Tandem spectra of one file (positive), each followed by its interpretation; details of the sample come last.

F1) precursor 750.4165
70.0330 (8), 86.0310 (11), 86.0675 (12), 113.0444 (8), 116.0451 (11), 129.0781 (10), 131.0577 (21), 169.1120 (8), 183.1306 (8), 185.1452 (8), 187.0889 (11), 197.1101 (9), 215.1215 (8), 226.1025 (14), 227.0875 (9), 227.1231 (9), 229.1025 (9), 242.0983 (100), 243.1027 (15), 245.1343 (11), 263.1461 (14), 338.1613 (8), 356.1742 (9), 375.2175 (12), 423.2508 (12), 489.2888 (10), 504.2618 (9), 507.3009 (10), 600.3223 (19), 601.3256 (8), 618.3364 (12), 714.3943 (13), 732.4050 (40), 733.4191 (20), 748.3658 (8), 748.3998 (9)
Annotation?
C45H54F2N5O3+ fits the precursor and fragments; [M+H]+ of C45H53F2N5O3. Structure not assigned. Retention time: 2.9 min.
Peak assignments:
- 116.0451 C3H6N3O2+
- 183.1306 C7H17F2N2O+
- 185.1452 C10H18FN2+
- 187.0889 C5H13F2N2O3+
- 197.1101 C7H15F2N2O2+
- 263.1461 C13H21F2O3+
- 356.1742 C23H22N3O+
- 423.2508 C28H33F2O+
- 600.3223 C39H42N3O3+
- 618.3364 C41H45FNO3+
- 732.4050 C45H52F2N5O2+ (loss of H2O)
- 733.4191 C45H53F2N5O2+•

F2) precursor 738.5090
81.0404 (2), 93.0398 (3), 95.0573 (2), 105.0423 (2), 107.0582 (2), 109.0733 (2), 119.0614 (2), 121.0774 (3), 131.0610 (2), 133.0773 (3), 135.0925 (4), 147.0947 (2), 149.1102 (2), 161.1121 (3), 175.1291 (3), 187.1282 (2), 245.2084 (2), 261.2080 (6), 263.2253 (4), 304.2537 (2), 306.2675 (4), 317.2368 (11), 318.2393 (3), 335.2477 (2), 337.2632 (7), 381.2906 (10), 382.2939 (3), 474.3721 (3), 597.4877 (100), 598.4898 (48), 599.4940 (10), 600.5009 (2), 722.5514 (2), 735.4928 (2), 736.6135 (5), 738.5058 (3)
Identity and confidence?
Fragments are those of a phosphatidylethanolamine. Mass fits PE 36:5, C41H72NO8P, as [M+H]+. Retention time: 6.4 min.
Peak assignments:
- 597.4877 C39H65O4+
- 738.5058 C41H73NO8P+ (precursor)

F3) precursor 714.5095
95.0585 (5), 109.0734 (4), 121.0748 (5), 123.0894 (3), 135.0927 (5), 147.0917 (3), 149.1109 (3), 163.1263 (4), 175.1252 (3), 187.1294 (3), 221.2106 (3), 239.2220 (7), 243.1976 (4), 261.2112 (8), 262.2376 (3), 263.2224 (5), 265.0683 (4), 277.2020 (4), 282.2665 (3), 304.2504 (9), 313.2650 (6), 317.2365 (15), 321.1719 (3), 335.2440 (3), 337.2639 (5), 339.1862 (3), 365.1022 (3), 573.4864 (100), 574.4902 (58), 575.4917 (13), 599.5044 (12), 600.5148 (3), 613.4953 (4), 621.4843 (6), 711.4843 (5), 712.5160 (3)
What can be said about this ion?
Fragments are those of a phosphatidylethanolamine. Mass fits PE 34:3, C39H72NO8P, as [M+H]+. Sum composition; the individual chains are not resolved. Retention time: 6.6 min.
Peak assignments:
- 263.2224 C14H31O4+
- 277.2020 C14H29O5+
- 317.2365 C20H31NO2+•
- 573.4864 C37H65O4+
- 621.4843 C34H70O7P+ (loss of C5H3NO)

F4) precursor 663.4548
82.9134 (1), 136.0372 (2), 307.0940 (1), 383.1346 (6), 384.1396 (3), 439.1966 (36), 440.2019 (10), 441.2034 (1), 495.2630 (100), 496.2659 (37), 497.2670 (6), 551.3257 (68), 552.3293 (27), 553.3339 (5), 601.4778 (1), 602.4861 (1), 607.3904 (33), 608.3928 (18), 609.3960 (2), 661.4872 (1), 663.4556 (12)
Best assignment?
Level 2: Tris(2,4-di-tert-butylphenyl)phosphate | C42H63O4P | [M+H]+ | CC(C)(C)c1ccc(OP(=O)(Oc2ccc(C(C)(C)C)cc2C(C)(C)C)Oc2ccc(C(C)(C)C)cc2C(C)(C)C)c(C(C)(C)C)c1. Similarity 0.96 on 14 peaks. Retention time: 8.5 min.
Peak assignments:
- 551.3257 C34H48O4P+
- 607.3904 C38H56O4P+ (loss of C4H8)
- 663.4556 C42H64O4P+ (precursor)

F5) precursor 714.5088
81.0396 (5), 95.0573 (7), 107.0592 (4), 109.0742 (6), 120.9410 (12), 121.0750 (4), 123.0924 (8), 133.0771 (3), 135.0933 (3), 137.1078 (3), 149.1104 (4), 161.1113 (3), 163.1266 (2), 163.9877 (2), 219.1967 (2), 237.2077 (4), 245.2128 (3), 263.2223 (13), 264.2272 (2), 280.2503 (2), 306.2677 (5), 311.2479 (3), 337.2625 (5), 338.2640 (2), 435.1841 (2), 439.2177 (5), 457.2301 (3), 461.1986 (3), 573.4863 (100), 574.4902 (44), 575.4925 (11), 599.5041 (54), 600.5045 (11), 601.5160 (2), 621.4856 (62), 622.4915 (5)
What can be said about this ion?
Level 3: PE 34:3 | C39H72NO8P | [M+H]+. Retention time: 9.2 min.
Peak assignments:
- 263.2223 C14H31O4+
- 573.4863 C37H65O4+
- 621.4856 C34H70O7P+ (loss of C5H3NO)

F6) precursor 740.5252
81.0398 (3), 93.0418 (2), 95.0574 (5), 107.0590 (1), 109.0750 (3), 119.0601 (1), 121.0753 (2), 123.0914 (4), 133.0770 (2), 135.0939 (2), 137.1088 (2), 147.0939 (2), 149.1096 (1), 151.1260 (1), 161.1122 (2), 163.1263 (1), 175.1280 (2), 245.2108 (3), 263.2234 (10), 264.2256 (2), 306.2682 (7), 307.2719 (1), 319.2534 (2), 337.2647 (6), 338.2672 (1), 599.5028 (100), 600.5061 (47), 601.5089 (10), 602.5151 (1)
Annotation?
PE 36:4, C41H74NO8P, [M+H]+; phosphatidylethanolamine by its class-specific fragments. Sum composition; the individual chains are not resolved. Retention time: 9.3 min.
Peak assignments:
- 263.2234 C17H29NO+•
- 599.5028 C39H67O4+

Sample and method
Organism listed for the study: Several mushrooms species
MS platform: impact HD
Sample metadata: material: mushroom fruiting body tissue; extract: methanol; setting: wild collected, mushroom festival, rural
Project: Mount Pisgah Mushrooms 2019 Samples
Keywords: Mushrooms, Mount Pisgah
Repository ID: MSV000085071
